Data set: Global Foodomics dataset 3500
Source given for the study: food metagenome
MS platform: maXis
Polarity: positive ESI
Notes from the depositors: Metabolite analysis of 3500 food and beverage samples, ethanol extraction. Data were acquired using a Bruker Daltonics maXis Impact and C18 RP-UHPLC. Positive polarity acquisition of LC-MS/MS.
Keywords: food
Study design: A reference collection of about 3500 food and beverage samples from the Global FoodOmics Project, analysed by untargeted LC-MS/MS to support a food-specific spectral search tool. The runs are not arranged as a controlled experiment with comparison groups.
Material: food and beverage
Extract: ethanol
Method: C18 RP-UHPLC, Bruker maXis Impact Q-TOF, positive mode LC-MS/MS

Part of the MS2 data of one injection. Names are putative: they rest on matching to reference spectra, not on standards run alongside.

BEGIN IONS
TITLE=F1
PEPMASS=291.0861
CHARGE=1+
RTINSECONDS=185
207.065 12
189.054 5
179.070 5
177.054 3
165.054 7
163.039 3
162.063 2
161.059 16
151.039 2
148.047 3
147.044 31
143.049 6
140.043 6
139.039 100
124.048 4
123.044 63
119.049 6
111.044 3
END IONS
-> Putatively epicatechin (C15H14O6, [M+H]+): Oc1cc(O)c2c(c1)OC(c1ccc(O)c(O)c1)C(O)C2 Alternative with the same formula: 3`,4,4`,5,7-Pentahydroxyflavan (Oc1cc(O)c2c(c1)OC(c1ccc(O)c(O)c1)CC2O). Belongs to Phenylpropanoids and polyketides / Flavonoids.
Peaks: m/z 111.044 C6H7O2+ | m/z 119.049 C8H7O+ | m/z 123.044 C7H7O2+ | m/z 139.039 C7H7O3+ | m/z 143.049 C10H7O+ | m/z 147.044 C9H7O2+ | m/z 151.039 C8H7O3+ | m/z 161.059 C10H9O2+ | m/z 163.039 C9H7O3+ | m/z 165.054 C9H9O3+ | m/z 177.054 C10H9O3+ | m/z 179.070 C10H11O3+ | m/z 189.054 C11H9O3+ | m/z 207.065 C11H11O4+

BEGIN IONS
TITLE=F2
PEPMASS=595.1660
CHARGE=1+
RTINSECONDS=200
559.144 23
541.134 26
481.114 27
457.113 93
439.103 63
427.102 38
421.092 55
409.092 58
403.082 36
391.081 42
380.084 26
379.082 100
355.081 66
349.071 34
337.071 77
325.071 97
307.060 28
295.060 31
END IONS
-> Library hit: Vicenin 2; C27H30O15; [M+H]+; O=c1cc(-c2ccc(O)cc2)oc2c(C3OC(CO)C(O)C(O)C3O)c(O)c(C3OC(CO)C(O)C(O)C3O)c(O)c12. The isomer 5,7-dihydroxy-3-(4-hydroxyphenyl)-6,8-bis[3,4,5-trihydroxy-6-(hydroxymethyl)oxan-2-yl]chromen-4-one (O=c1c(-c2ccc(O)cc2)coc2c(C3OC(CO)C(O)C(O)C3O)c(O)c(C3OC(CO)C(O)C(O)C3O)c(O)c12) fits about as well. Class: Phenylpropanoids and polyketides / Flavonoids.
Peaks: m/z 295.060 C17H11O5+ | m/z 307.060 C18H11O5+ | m/z 325.071 C18H13O6+ | m/z 337.071 C19H13O6+ | m/z 355.081 C19H15O7+ | m/z 427.102 C22H19O9+ | m/z 457.113 C23H21O10+ | m/z 481.114 C25H21O10+ | m/z 541.134 C27H25O12+ | m/z 559.144 C27H27O13+

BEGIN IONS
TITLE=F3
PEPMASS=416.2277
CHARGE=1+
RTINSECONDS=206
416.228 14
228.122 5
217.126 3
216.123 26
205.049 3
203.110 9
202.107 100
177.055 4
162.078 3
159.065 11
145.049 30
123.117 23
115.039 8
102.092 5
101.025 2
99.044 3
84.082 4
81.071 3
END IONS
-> Likely formula C20H33NO8 ([M+H]+, ion C20H34NO8+). (p = 0.93).
Peaks: m/z 102.092 C5H12NO+ | m/z 115.039 C5H7O3+ | m/z 123.117 C9H15+ | m/z 145.049 C6H9O4+ | m/z 159.065 C7H11O4+ | m/z 202.107 C9H16NO4+ | m/z 216.123 C10H18NO4+ | m/z 416.228 C20H34NO8+ (precursor)

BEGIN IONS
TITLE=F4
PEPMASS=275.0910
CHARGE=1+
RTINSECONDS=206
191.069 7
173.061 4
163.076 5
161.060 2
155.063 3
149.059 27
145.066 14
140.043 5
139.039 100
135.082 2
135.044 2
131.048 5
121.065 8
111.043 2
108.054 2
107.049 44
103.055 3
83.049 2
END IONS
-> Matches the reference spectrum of Afzelechin. Formula C15H14O5, ion [M+H]+, structure Oc1ccc(C2Oc3cc(O)cc(O)c3CC2O)cc1. Class: Phenylpropanoids and polyketides > Flavonoids.
Peaks: m/z 83.049 C5H7O+ | m/z 107.049 C7H7O+ hydroxybenzyl | m/z 111.043 C6H7O2+ | m/z 121.065 C8H9O+ | m/z 135.044 C8H7O2+ | m/z 139.039 C7H7O3+ | m/z 149.059 C9H9O2+ | m/z 161.060 C10H9O2+ | m/z 163.076 C10H11O2+ | m/z 191.069 C11H11O3+

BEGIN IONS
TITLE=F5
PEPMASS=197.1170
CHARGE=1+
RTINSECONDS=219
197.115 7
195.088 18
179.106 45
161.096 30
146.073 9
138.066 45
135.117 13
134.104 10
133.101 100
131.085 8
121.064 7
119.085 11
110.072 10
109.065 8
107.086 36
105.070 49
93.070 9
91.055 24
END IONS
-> Tentative: Loliolide (C11H16O3, [M+H]+), CC1(C)CC(O)CC2(C)OC(=O)C=C12, or a close isomer. Belongs to Organoheterocyclic compounds > Benzofurans.
Peaks: m/z 91.055 C7H7+ | m/z 93.070 C7H9+ | m/z 105.070 C8H9+ | m/z 107.086 C8H11+ | m/z 109.065 C7H9O+ | m/z 119.085 C9H11+ | m/z 121.064 C8H9O+ | m/z 131.085 C10H11+ | m/z 133.101 C10H13+ | m/z 135.117 C10H15+ | m/z 161.096 C11H13O+ | m/z 179.106 C11H15O2+ | m/z 197.115 C11H17O3+ (precursor)

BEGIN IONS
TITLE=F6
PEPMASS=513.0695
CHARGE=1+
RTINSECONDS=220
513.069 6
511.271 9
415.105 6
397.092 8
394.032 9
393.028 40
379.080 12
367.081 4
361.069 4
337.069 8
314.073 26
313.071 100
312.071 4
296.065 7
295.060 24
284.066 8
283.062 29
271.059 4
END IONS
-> Likely formula C21H20O13S ([M+H]+, ion C21H21O13S+). (p = 0.91).
Peaks: m/z 271.059 C15H11O5+ | m/z 295.060 C17H11O5+ | m/z 313.071 C17H13O6+ | m/z 337.069 C19H13O6+ | m/z 367.081 C20H15O7+ | m/z 393.028 C17H13O9S+ | m/z 513.069 C21H21O13S+ (precursor)

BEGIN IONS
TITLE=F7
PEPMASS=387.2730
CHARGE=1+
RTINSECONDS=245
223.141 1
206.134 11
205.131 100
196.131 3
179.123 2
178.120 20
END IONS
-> The ion is C20H36N4NaO2+. (p = 0.98).
Peaks: m/z 178.120 C9H17NNaO+ | m/z 205.131 C10H18N2NaO+

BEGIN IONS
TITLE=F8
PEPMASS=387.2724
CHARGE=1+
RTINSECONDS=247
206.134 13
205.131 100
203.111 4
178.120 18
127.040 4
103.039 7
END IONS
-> The ion is C20H36N4NaO2+. (p = 0.98).
Peaks: m/z 178.120 C9H17NNaO+ | m/z 205.131 C10H18N2NaO+

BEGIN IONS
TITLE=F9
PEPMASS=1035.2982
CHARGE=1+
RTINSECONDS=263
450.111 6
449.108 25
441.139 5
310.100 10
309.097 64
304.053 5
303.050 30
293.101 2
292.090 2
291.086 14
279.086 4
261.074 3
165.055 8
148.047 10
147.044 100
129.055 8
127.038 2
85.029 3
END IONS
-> The ion is C47H55O26+. Likely class: Flavonoids. (p = 0.98).
Peaks: m/z 129.055 C6H9O3+ | m/z 147.044 C9H7O2+ | m/z 165.055 C9H9O3+ | m/z 291.086 C15H15O6+ | m/z 303.050 C15H11O7+ | m/z 309.097 C15H17O7+ | m/z 441.139 C20H25O11+ | m/z 449.108 C21H21O11+

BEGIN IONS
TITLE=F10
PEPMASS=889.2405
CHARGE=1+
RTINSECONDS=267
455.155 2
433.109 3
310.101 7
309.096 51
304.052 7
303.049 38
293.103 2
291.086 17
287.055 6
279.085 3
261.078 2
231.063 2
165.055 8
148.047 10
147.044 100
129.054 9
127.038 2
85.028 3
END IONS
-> camelliquercetiside C, C41H44O22, [M+H]+, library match (level 2). SMILES CC1OC(OCC2OC(Oc3c(-c4ccc(O)c(O)c4)oc4cc(O)cc(O)c4c3=O)C(OC(=O)C=Cc3ccc(O)cc3)C(OC3OCC(O)C(O)C3O)C2O)C(O)C(O)C1O A positional isomer or stereoisomer could give the same spectrum. (Flavonoids).
Peaks: m/z 127.038 C6H7O3+ | m/z 129.054 C6H9O3+ | m/z 147.044 C9H7O2+ | m/z 165.055 C9H9O3+ | m/z 279.085 C14H15O6+ | m/z 287.055 C15H11O6+ | m/z 291.086 C15H15O6+ | m/z 293.103 C15H17O6+ | m/z 303.049 C15H11O7+ | m/z 309.096 C15H17O7+ | m/z 455.155 C21H27O11+

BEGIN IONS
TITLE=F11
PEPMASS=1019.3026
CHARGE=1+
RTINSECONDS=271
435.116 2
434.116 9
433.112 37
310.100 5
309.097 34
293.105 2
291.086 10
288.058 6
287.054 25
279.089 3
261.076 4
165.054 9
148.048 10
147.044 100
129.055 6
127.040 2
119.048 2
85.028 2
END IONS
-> The ion is C47H55O25+. Likely class: Flavonoids. (p = 0.99).
Peaks: m/z 129.055 C6H9O3+ | m/z 147.044 C9H7O2+ | m/z 165.054 C9H9O3+ | m/z 261.076 C14H13O5+ | m/z 287.054 C15H11O6+ | m/z 291.086 C15H15O6+ | m/z 309.097 C15H17O7+ | m/z 433.112 C21H21O10+

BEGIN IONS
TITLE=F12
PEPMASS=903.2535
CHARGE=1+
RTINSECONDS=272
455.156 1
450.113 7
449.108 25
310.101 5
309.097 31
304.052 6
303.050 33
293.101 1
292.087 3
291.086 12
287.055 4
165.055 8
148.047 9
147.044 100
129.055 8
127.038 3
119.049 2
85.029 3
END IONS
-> The ion is C42H47O22+. Likely class: Flavonoids. (p = 0.99).
Peaks: m/z 129.055 C6H9O3+ | m/z 147.044 C9H7O2+ | m/z 165.055 C9H9O3+ | m/z 291.086 C15H15O6+ | m/z 303.050 C15H11O7+ | m/z 309.097 C15H17O7+ | m/z 449.108 C21H21O11+
